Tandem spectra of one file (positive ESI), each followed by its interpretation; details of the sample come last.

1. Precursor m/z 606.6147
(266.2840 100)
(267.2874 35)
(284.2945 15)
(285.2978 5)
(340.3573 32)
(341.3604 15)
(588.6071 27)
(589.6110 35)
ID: Composition C40H80NO2+; not identified further. Class: Sphingolipids. Retention 64.2 min.
Chance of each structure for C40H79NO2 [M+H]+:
30% N-[(E,2S,3R)-3-hydroxyoctadec-4-en-2-yl]docosanamide, CCCCCCCCCCCCCC=CC(O)C(C)NC(=O)CCCCCCCCCCCCCCCCCCCCC
3% CCCCCCCCCCCCCC=CC(O)CCNC(=O)CCCCCCCCCCCCCCCCCCCCC (in silico)
3% CCCCCCCCCCCCCC=CCC(CO)NC(=O)CCCCCCCCCCCCCCCCCCCCC (in silico)
64% none of these
Peak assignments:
266.2840 C18H36N+
284.2945 C18H38NO+
340.3573 C22H46NO+
588.6071 C40H78NO+

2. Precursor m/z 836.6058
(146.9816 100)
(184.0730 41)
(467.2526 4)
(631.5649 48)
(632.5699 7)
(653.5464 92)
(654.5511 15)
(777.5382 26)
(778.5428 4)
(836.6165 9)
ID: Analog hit: PC 34:1 | [M+Na]+ | delta +54.0470 | +C4H6. Likely C46H88NO8P, observed as [M+Na]+. The link is tentative. Retention 59.3 min.
Peak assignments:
146.9816 C2H5NaO4P+
467.2526 C23H41NaO6P+
777.5382 C43H79NaO8P+
836.6165 precursor

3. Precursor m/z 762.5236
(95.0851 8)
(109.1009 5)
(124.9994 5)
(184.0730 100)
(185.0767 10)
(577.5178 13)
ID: Ion C40H77NO10P+, likely [M+H]+ of C40H76NO10P; structure open. Retention 50.8 min.
Peak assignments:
95.0851 C7H11+
109.1009 C8H13+
124.9994 C2H6O4P+
184.0730 C5H15NO4P+
577.5178 C37H69O4+

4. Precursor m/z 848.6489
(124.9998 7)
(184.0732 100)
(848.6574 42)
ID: Ion C50H91NO7P+, likely [M+H]+ of C50H90NO7P; structure open. Retention 61.1 min.
Peak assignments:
124.9998 C2H6O4P+
184.0732 C5H15NO4P+
848.6574 precursor

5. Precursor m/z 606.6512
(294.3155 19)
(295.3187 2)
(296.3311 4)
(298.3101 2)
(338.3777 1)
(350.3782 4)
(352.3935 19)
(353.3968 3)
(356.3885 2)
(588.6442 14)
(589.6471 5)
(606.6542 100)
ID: Best ion formula, uncertain: C41H84NO+. Retention 70.1 min.
Chance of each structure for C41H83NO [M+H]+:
19% CCCCCCCCC=CCCCCCCCC[N+](C)([O-])CCCCCCCCCCCCCCCCCCCCCC (in silico)
81% none of these
Peak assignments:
294.3155 C20H40N+
296.3311 C20H42N+
298.3101 C19H40NO+
338.3777 C23H48N+
350.3782 C24H48N+
352.3935 C24H50N+
356.3885 C23H50NO+
588.6442 C41H82N+
606.6542 precursor

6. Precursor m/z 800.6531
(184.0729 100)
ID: ether phosphatidylcholine; PC O-38:2; C46H90NO7P; [M+H]+. Only the total of carbons and double bonds is known. Retention 62.6 min.
Peak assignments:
184.0729 C5H15NO4P+

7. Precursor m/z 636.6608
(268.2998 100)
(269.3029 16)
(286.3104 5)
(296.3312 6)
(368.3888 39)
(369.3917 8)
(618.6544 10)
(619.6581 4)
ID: Ion C42H86NO2+, likely [M+H]+ of C42H85NO2; structure open. Retention 67.0 min.
Chance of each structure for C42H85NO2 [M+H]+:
52% N-[(2S,3R)-3-hydroxyoctadecan-2-yl]tetracosanamide, CCCCCCCCCCCCCCCCCCCCCCCC(=O)NC(C)C(O)CCCCCCCCCCCCCCC
5% N-(1-hydroxyoctadecan-2-yl)tetracosanamide, CCCCCCCCCCCCCCCCCCCCCCCC(=O)NC(CO)CCCCCCCCCCCCCCCC
43% none of these
Peak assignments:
268.2998 C18H38N+
286.3104 C18H40NO+
296.3312 C20H42N+
368.3888 C24H50NO+
618.6544 C42H84NO+

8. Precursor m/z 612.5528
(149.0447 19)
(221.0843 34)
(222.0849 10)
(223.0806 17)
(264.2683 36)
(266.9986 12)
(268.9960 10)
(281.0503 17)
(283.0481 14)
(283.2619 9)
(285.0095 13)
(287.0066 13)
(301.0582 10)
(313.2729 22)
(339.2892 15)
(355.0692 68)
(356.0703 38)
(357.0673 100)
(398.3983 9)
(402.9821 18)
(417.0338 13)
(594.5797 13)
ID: Precursor ion composition C37H74NO5+; no structure assigned. Retention 61.2 min.
Peak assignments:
149.0447 C5H9O5+
264.2683 C18H34N+
283.2619 C18H35O2+
313.2729 C19H37O3+
339.2892 C21H39O3+
398.3983 C25H52NO2+

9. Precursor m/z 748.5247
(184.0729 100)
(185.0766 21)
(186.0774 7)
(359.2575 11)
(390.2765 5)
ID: Composition C43H75NO7P+; not identified further. Class: Glycerophospholipids. Retention 53.6 min.
Peak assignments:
184.0729 C5H15NO4P+
359.2575 C23H35O3+
390.2765 C20H41NO4P+

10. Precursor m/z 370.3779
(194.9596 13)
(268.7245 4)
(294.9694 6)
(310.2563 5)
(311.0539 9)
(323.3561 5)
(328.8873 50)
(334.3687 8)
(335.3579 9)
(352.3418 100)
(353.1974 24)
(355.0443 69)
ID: Unassigned. Retention 35.1 min.

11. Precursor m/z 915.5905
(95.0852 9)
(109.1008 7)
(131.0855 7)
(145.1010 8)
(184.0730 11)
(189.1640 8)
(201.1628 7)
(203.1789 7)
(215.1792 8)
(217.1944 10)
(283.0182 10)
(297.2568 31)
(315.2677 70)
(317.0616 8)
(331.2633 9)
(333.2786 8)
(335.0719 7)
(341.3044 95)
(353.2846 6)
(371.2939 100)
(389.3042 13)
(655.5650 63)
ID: Composition C49H88O13P+; not identified further. Retention 52.8 min.
Peak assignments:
95.0852 C7H11+
109.1008 C8H13+
131.0855 C10H11+
145.1010 C11H13+
184.0730 C9H12O4+•
189.1640 C14H21+
201.1628 C15H21+
203.1789 C15H23+
215.1792 C16H23+
217.1944 C16H25+
297.2568 C22H33+
315.2677 C22H35O+
317.0616 C9H18O10P+
331.2633 C22H35O2+
333.2786 C22H37O2+
335.0719 C9H20O11P+
341.3044 C21H41O3+
353.2846 C25H37O+
371.2939 C25H39O2+
389.3042 C25H41O3+
655.5650 C43H75O4+

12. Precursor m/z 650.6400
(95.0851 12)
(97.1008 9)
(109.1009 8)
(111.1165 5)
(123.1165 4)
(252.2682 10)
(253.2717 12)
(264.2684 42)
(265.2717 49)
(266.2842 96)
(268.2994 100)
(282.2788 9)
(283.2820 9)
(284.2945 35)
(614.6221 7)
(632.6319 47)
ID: Cer 18:1;O2/24:0, C42H83NO3, [M+H]+; ceramide by its class-specific fragments. Retention 64.7 min.
Peak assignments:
95.0851 C7H11+
97.1008 C7H13+
109.1009 C8H13+
111.1165 C8H15+
123.1165 C9H15+
252.2682 C17H34N+
264.2684 C18H34N+
266.2842 C18H36N+
268.2994 C18H38N+
282.2788 C18H36NO+
284.2945 C18H38NO+
614.6221 C42H80NO+
632.6319 C42H82NO2+

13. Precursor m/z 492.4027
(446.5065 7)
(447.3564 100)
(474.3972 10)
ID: Not annotated. Retention 45.7 min.

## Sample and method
Sample origin: Homo sapiens
Mass spectrometer: LTQ Orbitrap Velos
Material: Calu-3 2B4 cells
Treatment: mock infection
Method: lipidomics, positive mode
Time: 18 hours
Study: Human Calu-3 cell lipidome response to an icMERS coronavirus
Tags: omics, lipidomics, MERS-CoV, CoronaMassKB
